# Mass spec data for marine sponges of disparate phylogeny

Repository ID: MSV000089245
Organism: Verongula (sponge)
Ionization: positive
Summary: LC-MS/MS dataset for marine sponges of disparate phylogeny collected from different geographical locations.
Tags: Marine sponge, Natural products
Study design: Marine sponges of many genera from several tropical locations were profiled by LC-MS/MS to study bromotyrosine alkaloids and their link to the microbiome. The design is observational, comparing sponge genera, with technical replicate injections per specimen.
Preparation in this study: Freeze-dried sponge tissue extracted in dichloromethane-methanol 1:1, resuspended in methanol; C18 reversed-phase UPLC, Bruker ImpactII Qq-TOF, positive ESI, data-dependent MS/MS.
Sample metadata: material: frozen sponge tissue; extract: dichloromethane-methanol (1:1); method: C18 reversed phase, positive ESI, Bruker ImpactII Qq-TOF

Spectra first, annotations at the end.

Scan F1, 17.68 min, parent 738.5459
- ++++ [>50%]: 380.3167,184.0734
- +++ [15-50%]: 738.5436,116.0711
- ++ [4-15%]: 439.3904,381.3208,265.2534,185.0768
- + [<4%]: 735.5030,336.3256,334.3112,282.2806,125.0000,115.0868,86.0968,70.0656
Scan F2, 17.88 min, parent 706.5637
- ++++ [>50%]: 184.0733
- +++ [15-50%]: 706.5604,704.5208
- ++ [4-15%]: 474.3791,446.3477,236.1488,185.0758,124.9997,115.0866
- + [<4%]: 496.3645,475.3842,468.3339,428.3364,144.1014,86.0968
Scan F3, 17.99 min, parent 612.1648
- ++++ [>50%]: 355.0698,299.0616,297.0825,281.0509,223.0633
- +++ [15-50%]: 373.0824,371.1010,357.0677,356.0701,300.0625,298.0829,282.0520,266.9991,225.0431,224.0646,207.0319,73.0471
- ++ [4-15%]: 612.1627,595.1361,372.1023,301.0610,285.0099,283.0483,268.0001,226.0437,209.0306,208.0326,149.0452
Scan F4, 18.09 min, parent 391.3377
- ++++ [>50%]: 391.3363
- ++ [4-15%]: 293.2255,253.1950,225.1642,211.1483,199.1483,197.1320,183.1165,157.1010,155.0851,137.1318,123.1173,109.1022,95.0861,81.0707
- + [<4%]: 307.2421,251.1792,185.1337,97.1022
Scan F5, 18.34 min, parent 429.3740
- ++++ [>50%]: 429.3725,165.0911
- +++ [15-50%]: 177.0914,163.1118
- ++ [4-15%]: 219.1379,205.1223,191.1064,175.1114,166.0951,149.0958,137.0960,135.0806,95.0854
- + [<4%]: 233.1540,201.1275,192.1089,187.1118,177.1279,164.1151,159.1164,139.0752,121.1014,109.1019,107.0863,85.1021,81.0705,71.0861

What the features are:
F1 (738.5459): [M+H]+ of PC O-34:5, C42H76NO7P (rule-based lipid annotation). Sum composition; the individual chains are not resolved.
Assigned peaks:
  116.0711 = C5H10NO2+
  184.0734 = C5H15NO4P+
  265.2534 = C18H33O+
  380.3167 = C23H42NO3+
  738.5436 = precursor
F2 (706.5637): Fragments are those of a DGTS or DGTA betaine lipid. Mass fits DGTS 32:3, C42H75NO7, as [M+H]+. Sum composition; the individual chains are not resolved.
Assigned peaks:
  236.1488 = C10H22NO5+
  446.3477 = C24H48NO6+
  474.3791 = C26H52NO6+
  706.5604 = precursor
F3 (612.1648): Unassigned.
F4 (391.3377): Ion formula C29H43+; adduct and structure open. Class: Steroids and steroid derivatives.
Assigned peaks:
  81.0707 = C6H9+
  95.0861 = C7H11+
  123.1173 = C9H15+
  137.1318 = C10H17+
  155.0851 = C12H11+
  157.1010 = C12H13+
  183.1165 = C14H15+
  197.1320 = C15H17+
  199.1483 = C15H19+
  211.1483 = C16H19+
  225.1642 = C17H21+
  251.1792 = C19H23+
  253.1950 = C19H25+
  293.2255 = C22H29+ (C7H14 lost)
  307.2421 = C23H31+ (C6H12 lost)
  391.3363 = precursor
F5 (429.3740): Ion formula C29H49O2+; adduct and structure open.
Candidates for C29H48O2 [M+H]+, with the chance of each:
  Cc1c(C)c2c(c(C)c1O)CCC(C)(C=CCC(C)CCCC(C)CCCC(C)C)O2 (0.26)
  something else (0.74)
Assigned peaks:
  85.1021 = C6H13+
  95.0854 = C7H11+
  135.0806 = C9H11O+
  137.0960 = C9H13O+
  139.0752 = C8H11O2+
  149.0958 = C10H13O+
  163.1118 = C11H15O+
  165.0911 = C10H13O2+
  175.1114 = C12H15O+
  177.0914 = C11H13O2+
  191.1064 = C12H15O2+
  201.1275 = C14H17O+
  205.1223 = C13H17O2+
  219.1379 = C14H19O2+
  429.3725 = precursor
